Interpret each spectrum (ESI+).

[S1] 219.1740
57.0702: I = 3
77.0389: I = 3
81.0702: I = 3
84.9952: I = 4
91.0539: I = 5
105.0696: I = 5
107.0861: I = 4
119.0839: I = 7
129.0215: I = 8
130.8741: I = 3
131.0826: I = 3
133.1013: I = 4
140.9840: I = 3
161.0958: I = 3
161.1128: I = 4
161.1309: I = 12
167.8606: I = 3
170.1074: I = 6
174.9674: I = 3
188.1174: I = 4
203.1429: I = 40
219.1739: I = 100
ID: The ion is C15H23O+. Confidence 1.00.
Assigned peaks: m/z 219.1739 C15H23O+ (precursor) | m/z 203.1429 C14H19O+ loss of CH4 | m/z 161.0958 C11H13O+ loss of C4H10 | m/z 133.1013 C10H13+ loss of C5H10O | m/z 107.0861 C8H11+ | m/z 105.0696 C8H9+ | m/z 91.0539 C7H7+ | m/z 81.0702 C6H9+ | m/z 77.0389 C6H5+ | m/z 57.0702 C4H9+
Chance of each structure for C15H24O2 [M+H-H2O]+: 3,5-Di-tert-butyl-4-hydroxybenzyl alcohol, CC(C)(C)c1cc(CO)cc(C(C)(C)C)c1O (10%) | something else (90%)

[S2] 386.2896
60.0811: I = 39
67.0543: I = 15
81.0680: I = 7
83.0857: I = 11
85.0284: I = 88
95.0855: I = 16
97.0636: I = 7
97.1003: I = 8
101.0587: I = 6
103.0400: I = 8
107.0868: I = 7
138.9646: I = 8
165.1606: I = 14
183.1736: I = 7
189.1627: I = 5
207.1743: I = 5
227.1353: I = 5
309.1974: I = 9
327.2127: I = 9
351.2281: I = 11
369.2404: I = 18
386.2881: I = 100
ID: Lipid: CAR 14:1;O (C21H39NO5, [M+H]+).
Assigned peaks: m/z 386.2881 C21H40NO5+ (precursor) | m/z 207.1743 C14H23O+ | m/z 189.1627 C14H21+ | m/z 183.1736 C12H23O+ | m/z 101.0587 C5H9O2+ | m/z 97.1003 C7H13+ | m/z 97.0636 C6H9O+ | m/z 95.0855 C7H11+ | m/z 85.0284 C4H5O2+ | m/z 83.0857 C6H11+ | m/z 67.0543 C5H7+ | m/z 60.0811 C3H10N+

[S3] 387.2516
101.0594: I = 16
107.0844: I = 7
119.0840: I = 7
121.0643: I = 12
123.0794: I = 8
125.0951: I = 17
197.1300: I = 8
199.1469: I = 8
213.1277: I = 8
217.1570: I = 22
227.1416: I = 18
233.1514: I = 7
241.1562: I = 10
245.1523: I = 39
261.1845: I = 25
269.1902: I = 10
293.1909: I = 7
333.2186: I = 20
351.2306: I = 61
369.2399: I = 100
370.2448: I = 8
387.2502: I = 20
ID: The ion is C24H35O4+. Confidence 1.00.
Assigned peaks: m/z 387.2502 C24H35O4+ (precursor) | m/z 369.2399 C24H33O3+ loss of H2O | m/z 351.2306 C24H31O2+ loss of 2 H2O | m/z 269.1902 C19H25O+ | m/z 261.1845 C17H25O2+ | m/z 245.1523 C16H21O2+ | m/z 227.1416 C16H19O+ | m/z 213.1277 C15H17O+ | m/z 199.1469 C15H19+ | m/z 125.0951 C8H13O+ | m/z 123.0794 C8H11O+ | m/z 121.0643 C8H9O+ | m/z 107.0844 C8H11+ | m/z 101.0594 C5H9O2+

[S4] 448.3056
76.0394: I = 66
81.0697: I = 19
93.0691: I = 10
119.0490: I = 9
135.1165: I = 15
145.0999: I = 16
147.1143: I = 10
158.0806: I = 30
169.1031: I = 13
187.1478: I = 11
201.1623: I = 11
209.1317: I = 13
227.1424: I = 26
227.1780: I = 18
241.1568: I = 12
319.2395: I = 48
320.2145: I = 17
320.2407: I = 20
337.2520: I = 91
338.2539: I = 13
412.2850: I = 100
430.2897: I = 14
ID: The ion is C26H42NO5+. Likely class: Steroids and steroid derivatives. Confidence 1.00.
Assigned peaks: m/z 412.2850 C26H38NO3+ loss of 2 H2O | m/z 337.2520 C24H33O+ | m/z 227.1780 C17H23+ | m/z 227.1424 C16H19O+ | m/z 209.1317 C16H17+ | m/z 187.1478 C14H19+ | m/z 158.0806 C7H12NO3+ | m/z 145.0999 C11H13+ | m/z 135.1165 C10H15+ | m/z 119.0490 C8H7O+ | m/z 93.0691 C7H9+ | m/z 81.0697 C6H9+ | m/z 76.0394 C2H6NO2+

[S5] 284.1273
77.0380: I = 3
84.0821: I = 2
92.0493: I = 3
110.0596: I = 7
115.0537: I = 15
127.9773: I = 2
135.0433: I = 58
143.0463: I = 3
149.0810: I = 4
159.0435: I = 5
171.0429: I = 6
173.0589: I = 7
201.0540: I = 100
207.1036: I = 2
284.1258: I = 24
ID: Level 3: related to the [M+H]+ ion of Piperine, O=C(C=CC=Cc1ccc2c(c1)OCO2)N1CCCCC1, with -H2 (-2.0157 Da). (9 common, 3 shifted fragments) That gives C17H17NO3 ([M+H]+). Reads as two fewer hydrogens (one more ring or double bond). Treat the relationship as a lead only. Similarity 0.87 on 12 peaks.
Assigned peaks: m/z 284.1258 C17H18NO3+ (precursor) | m/z 201.0540 C12H9O3+ loss of C5H9N | m/z 173.0589 C11H9O2+ | m/z 171.0429 C11H7O2+ | m/z 159.0435 C10H7O2+ | m/z 135.0433 C8H7O2+ | m/z 115.0537 C9H7+ | m/z 110.0596 C6H8NO+ | m/z 77.0380 C6H5+

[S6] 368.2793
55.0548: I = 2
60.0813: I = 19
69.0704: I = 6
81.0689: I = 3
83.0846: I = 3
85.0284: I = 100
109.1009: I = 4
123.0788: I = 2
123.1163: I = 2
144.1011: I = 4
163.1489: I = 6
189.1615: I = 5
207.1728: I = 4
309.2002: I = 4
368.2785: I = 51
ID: The ion is C21H38NO4+. Confidence 1.00.
Assigned peaks: m/z 368.2785 C21H38NO4+ (precursor) | m/z 144.1011 C7H14NO2+ | m/z 109.1009 C8H13+ | m/z 85.0284 C4H5O2+ | m/z 69.0704 C5H9+ | m/z 60.0813 C3H10N+

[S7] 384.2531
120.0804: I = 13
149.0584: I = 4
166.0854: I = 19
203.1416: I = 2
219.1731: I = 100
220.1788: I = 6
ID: C24H34NO3+; most likely C24H33NO3 as [M+H]+. No structure assigned. Confidence 1.00.
Assigned peaks: m/z 219.1731 C15H23O+ | m/z 166.0854 C9H12NO2+ | m/z 120.0804 C8H10N+
Chance of each structure for C24H33NO3 [M+H]+: CC(C)(C)c1cc(CNC(Cc2ccccc2)C(=O)O)cc(C(C)(C)C)c1O (in silico) (14%) | something else (86%)

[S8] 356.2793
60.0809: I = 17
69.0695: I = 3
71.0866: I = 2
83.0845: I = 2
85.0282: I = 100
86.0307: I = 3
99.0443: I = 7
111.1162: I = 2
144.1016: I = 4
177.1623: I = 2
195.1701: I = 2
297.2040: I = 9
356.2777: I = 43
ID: Fragments are those of a acylcarnitine. Mass fits CAR 13:1, C20H37NO4, as [M+H]+.
Assigned peaks: m/z 356.2777 C20H38NO4+ (precursor) | m/z 297.2040 C17H29O4+ loss of C3H9N | m/z 144.1016 C7H14NO2+ | m/z 99.0443 C5H7O2+ | m/z 85.0282 C4H5O2+ | m/z 60.0809 C3H10N+

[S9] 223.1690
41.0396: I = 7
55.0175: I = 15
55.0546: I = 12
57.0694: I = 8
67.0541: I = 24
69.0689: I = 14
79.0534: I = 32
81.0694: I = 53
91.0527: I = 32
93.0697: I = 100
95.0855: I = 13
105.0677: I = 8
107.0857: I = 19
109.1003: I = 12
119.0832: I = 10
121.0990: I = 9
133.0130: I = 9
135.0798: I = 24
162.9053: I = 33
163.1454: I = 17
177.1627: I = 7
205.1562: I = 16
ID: The ion is C14H23O2+. Confidence 1.00.
Assigned peaks: m/z 177.1627 C13H21+ loss of CH2O2 | m/z 135.0798 C9H11O+ loss of C5H12O | m/z 109.1003 C8H13+ | m/z 107.0857 C8H11+ | m/z 95.0855 C7H11+ | m/z 93.0697 C7H9+ | m/z 81.0694 C6H9+ | m/z 79.0534 C6H7+ | m/z 69.0689 C5H9+ | m/z 67.0541 C5H7+ | m/z 57.0694 C4H9+ | m/z 55.0546 C4H7+ | m/z 55.0175 C3H3O+

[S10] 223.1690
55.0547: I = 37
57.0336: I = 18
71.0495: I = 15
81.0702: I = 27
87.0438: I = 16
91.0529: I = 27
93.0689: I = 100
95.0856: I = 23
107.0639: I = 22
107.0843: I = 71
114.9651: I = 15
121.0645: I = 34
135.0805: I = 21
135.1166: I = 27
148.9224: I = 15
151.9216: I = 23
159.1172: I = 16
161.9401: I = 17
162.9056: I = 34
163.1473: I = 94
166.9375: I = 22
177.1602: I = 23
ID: The ion is C14H23O2+. Confidence 0.99.
Assigned peaks: m/z 163.1473 C12H19+ loss of C2H4O2 | m/z 159.1172 C12H15+ loss of C2H8O2 | m/z 135.1166 C10H15+ loss of C4H8O2 | m/z 135.0805 C9H11O+ loss of C5H12O | m/z 121.0645 C8H9O+ | m/z 95.0856 C7H11+ | m/z 93.0689 C7H9+ | m/z 87.0438 C4H7O2+ | m/z 81.0702 C6H9+ | m/z 71.0495 C4H7O+ | m/z 57.0336 C3H5O+ | m/z 55.0547 C4H7+
Chance of each structure: COC(=O)C1CCCC2C1=CCCC2(C)C as [M+H]+ (5%) | CC1(C)CCCC2C3CC(=O)OC3CCC21 as [M+H]+ (4%) | 3-oxo-2-pentyl-cyclopentanebutanoic acid, CCCCCC1C(=O)CCC1CCCC(=O)O as [M+H-H2O]+ (3%) | something else (88%)

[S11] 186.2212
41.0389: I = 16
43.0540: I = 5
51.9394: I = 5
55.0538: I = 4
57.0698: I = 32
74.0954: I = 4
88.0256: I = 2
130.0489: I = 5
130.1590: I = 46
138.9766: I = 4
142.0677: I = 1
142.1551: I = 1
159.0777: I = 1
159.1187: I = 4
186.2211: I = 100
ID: The ion is C12H28N+. Likely class: Organonitrogen compounds. Confidence 1.00.
Assigned peaks: m/z 186.2211 C12H28N+ (precursor) | m/z 130.1590 C8H20N+ loss of C4H8 | m/z 74.0954 C4H12N+ | m/z 57.0698 C4H9+ | m/z 55.0538 C4H7+ | m/z 43.0540 C3H7+ | m/z 41.0389 C3H5+

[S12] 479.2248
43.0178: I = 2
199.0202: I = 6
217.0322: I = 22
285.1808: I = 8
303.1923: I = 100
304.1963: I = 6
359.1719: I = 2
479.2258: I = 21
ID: C23H36NaO9+; most likely C23H36O9 as [M+Na]+. No structure assigned. Confidence 0.98.
Assigned peaks: m/z 479.2258 C23H36NaO9+ (precursor) | m/z 303.1923 C17H28NaO3+ | m/z 285.1808 C17H26NaO2+ | m/z 217.0322 C6H10NaO7+ | m/z 199.0202 C6H8NaO6+

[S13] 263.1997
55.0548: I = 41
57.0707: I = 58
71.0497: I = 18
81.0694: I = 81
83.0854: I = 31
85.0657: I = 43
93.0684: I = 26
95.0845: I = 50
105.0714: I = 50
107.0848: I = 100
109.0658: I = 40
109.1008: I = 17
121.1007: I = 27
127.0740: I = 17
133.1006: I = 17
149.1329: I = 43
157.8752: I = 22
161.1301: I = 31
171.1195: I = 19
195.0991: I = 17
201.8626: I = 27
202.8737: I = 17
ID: The ion is C17H27O2+. Confidence 0.98.
Assigned peaks: m/z 149.1329 C11H17+ | m/z 133.1006 C10H13+ | m/z 121.1007 C9H13+ | m/z 109.1008 C8H13+ | m/z 107.0848 C8H11+ | m/z 95.0845 C7H11+ | m/z 83.0854 C6H11+ | m/z 81.0694 C6H9+ | m/z 71.0497 C4H7O+ | m/z 57.0707 C4H9+ | m/z 55.0548 C4H7+
Chance of each structure for C17H26O2 [M+H]+: Vetiveryl acetate, CC(=O)OC1C=C(C)C2CC(=C(C)C)CC2C(C)C1 (10%) | 4,6,12-trimethyltetradeca-2,4,8,10-tetraenoic acid, CCC(C)C=CC=CCC(C)C=C(C)C=CC(=O)O (3%) | C=C(C)C1CC2CC=C(C)CC2(C)C(OC(C)=O)C1 (3%) | something else (84%)

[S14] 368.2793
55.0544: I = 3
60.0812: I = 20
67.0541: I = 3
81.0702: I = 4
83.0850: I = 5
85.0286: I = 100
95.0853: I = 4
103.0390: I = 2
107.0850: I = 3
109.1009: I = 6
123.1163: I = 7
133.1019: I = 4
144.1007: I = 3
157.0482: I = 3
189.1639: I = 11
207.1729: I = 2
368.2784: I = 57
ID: acylcarnitine; CAR 14:2; C21H37NO4; [M+H]+.
Assigned peaks: m/z 368.2784 C21H38NO4+ (precursor) | m/z 189.1639 C14H21+ | m/z 123.1163 C9H15+ | m/z 109.1009 C8H13+ | m/z 95.0853 C7H11+ | m/z 85.0286 C4H5O2+ | m/z 83.0850 C6H11+ | m/z 81.0702 C6H9+ | m/z 60.0812 C3H10N+

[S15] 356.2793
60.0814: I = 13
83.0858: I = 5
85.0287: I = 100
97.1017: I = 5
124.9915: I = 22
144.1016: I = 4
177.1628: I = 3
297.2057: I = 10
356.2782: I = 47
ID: [M+H]+ of CAR 13:1, C20H37NO4 (rule-based lipid annotation).
Assigned peaks: m/z 356.2782 C20H38NO4+ (precursor) | m/z 297.2057 C17H29O4+ loss of C3H9N | m/z 144.1016 C7H14NO2+ | m/z 97.1017 C7H13+ | m/z 85.0287 C4H5O2+ | m/z 83.0858 C6H11+ | m/z 60.0814 C3H10N+

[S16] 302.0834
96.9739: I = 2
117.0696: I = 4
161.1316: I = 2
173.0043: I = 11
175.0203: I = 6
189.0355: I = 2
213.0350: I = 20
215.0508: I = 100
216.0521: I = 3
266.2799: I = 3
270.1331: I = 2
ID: No confident match or formula.

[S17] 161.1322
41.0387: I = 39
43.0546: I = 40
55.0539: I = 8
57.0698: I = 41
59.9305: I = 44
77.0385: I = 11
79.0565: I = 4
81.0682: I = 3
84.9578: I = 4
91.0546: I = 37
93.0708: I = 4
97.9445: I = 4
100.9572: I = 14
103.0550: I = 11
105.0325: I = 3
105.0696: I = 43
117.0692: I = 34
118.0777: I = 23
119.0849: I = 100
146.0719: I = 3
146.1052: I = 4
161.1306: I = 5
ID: The ion is C12H17+. Confidence 0.93.
Assigned peaks: m/z 161.1306 C12H17+ (precursor) | m/z 119.0849 C9H11+ loss of C3H6 | m/z 118.0777 C9H10+• | m/z 117.0692 C9H9+ loss of C3H8 | m/z 105.0696 C8H9+ loss of C4H8 | m/z 91.0546 C7H7+ loss of C5H10 | m/z 77.0385 C6H5+ loss of C6H12 | m/z 57.0698 C4H9+ | m/z 55.0539 C4H7+ | m/z 43.0546 C3H7+ | m/z 41.0387 C3H5+

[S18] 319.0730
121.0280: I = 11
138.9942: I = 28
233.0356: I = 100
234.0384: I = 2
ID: Best structure, with high confidence: Fenofibric acid, CC(C)(Oc1ccc(C(=O)c2ccc(Cl)cc2)cc1)C(=O)O (C17H15ClO4, [M+H]+). Confidence 0.97.
Assigned peaks: m/z 233.0356 C13H10ClO2+ loss of C4H6O2 | m/z 138.9942 C7H4ClO+ | m/z 121.0280 C7H5O2+
Chance of each structure for C17H15ClO4 [M+H]+: Fenofibric acid, CC(C)(Oc1ccc(C(=O)c2ccc(Cl)cc2)cc1)C(=O)O (97%) | something else (3%)

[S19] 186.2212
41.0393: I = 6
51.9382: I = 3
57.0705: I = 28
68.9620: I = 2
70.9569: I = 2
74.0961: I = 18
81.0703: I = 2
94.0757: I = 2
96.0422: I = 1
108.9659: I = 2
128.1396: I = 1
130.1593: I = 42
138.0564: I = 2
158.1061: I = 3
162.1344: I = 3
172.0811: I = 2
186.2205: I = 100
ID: The ion is C12H28N+. Confidence 1.00.
Assigned peaks: m/z 186.2205 C12H28N+ (precursor) | m/z 130.1593 C8H20N+ loss of C4H8 | m/z 74.0961 C4H12N+ | m/z 57.0705 C4H9+ | m/z 41.0393 C3H5+

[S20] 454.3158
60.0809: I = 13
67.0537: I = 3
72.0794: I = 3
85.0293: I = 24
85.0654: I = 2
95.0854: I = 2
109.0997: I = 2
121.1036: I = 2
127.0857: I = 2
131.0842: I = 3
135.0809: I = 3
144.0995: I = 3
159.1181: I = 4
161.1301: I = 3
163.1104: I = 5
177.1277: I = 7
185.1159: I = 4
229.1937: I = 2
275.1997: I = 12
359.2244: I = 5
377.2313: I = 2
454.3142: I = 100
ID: Fragments are those of a acylcarnitine. Mass fits CAR 18:3;O2, C25H43NO6, as [M+H]+.
Assigned peaks: m/z 454.3142 C25H44NO6+ (precursor) | m/z 377.2313 C22H33O5+ loss of C3H11NO | m/z 275.1997 C18H27O2+ | m/z 229.1937 C17H25+ | m/z 185.1159 C10H17O3+ | m/z 177.1277 C12H17O+ | m/z 135.0809 C9H11O+ | m/z 95.0854 C7H11+ | m/z 85.0654 C5H9O+ | m/z 67.0537 C5H7+ | m/z 60.0809 C3H10N+

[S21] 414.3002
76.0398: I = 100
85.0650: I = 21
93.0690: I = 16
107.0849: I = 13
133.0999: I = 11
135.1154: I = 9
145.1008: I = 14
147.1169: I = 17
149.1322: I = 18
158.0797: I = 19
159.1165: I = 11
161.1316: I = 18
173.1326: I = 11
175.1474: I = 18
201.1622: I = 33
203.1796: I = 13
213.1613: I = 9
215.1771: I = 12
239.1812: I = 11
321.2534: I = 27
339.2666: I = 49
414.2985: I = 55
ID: The ion is C26H40NO3+. Likely class: Steroids and steroid derivatives. Confidence 1.00.
Assigned peaks: m/z 414.2985 C26H40NO3+ (precursor) | m/z 339.2666 C24H35O+ loss of C2H5NO2 | m/z 203.1796 C15H23+ | m/z 175.1474 C13H19+ | m/z 173.1326 C13H17+ | m/z 161.1316 C12H17+ | m/z 159.1165 C12H15+ | m/z 149.1322 C11H17+ | m/z 147.1169 C11H15+ | m/z 145.1008 C11H13+ | m/z 133.0999 C10H13+ | m/z 107.0849 C8H11+ | m/z 93.0690 C7H9+ | m/z 85.0650 C5H9O+ | m/z 76.0398 C2H6NO2+
Chance of each structure: CC(CCC(=O)NCC(=O)O)C1CCC2C3CC=C4CC(O)CCC4(C)C3CCC12C as [M+H-H2O]+ (17%) | Glycohyodeoxycholic acid, CC(CCC(=O)NCC(=O)O)C1CCC2C3CC(O)C4CC(O)CCC4(C)C3CCC12C as [M+H-2H2O]+ (9%) | Glycoursodeoxycholic acid, CC(CCC(=O)NCC(=O)O)C1CCC2C3C(O)CC4CC(O)CCC4(C)C3CCC12C as [M+H-2H2O]+ (6%) | glycodeoxycholic acid, CC(CCC(=O)NCC(=O)O)C1CCC2C3CCC4CC(O)CCC4(C)C3CC(O)C12C as [M+H-2H2O]+ (4%) | something else (64%)

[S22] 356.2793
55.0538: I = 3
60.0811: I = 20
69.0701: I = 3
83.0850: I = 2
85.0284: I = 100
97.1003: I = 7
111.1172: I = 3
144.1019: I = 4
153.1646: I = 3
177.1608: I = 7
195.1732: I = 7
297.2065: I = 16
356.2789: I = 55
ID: [M+H]+ of CAR 13:1, C20H37NO4 (rule-based lipid annotation).
Assigned peaks: m/z 356.2789 C20H38NO4+ (precursor) | m/z 297.2065 C17H29O4+ loss of C3H9N | m/z 195.1732 C13H23O+ | m/z 97.1003 C7H13+ | m/z 85.0284 C4H5O2+ | m/z 60.0811 C3H10N+

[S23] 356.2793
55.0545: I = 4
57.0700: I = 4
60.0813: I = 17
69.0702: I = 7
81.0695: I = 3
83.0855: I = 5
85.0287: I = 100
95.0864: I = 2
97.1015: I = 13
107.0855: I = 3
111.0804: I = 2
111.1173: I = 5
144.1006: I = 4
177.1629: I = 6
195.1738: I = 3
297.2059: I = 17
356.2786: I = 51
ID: Level 3: CAR 13:1 | C20H37NO4 | [M+H]+.
Assigned peaks: m/z 356.2786 C20H38NO4+ (precursor) | m/z 297.2059 C17H29O4+ loss of C3H9N | m/z 177.1629 C13H21+ | m/z 144.1006 C7H14NO2+ | m/z 111.1173 C8H15+ | m/z 97.1015 C7H13+ | m/z 85.0287 C4H5O2+ | m/z 83.0855 C6H11+ | m/z 69.0702 C5H9+ | m/z 60.0813 C3H10N+ | m/z 55.0545 C4H7+

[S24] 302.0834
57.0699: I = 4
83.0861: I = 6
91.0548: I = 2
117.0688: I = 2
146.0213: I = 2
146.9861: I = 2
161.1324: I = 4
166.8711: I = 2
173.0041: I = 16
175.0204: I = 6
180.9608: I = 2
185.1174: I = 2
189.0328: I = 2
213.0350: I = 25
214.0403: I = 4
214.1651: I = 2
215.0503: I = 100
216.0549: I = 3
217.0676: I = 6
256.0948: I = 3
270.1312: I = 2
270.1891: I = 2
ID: No annotation.

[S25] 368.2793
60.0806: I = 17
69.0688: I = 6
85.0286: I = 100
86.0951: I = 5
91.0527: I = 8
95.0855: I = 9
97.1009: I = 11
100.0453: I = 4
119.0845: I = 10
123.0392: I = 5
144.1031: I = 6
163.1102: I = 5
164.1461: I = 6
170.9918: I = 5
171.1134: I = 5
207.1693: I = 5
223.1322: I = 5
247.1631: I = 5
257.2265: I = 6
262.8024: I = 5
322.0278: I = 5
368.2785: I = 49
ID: [M+H]+ of CAR 14:2, C21H37NO4 (rule-based lipid annotation).
Assigned peaks: m/z 368.2785 C21H38NO4+ (precursor) | m/z 257.2265 C19H29+ | m/z 223.1322 C13H19O3+ | m/z 119.0845 C9H11+ | m/z 97.1009 C7H13+ | m/z 95.0855 C7H11+ | m/z 85.0286 C4H5O2+ | m/z 69.0688 C5H9+ | m/z 60.0806 C3H10N+

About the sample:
Organism: Homo sapiens
MS platform: 6545 Q-TOF LC/MS
Data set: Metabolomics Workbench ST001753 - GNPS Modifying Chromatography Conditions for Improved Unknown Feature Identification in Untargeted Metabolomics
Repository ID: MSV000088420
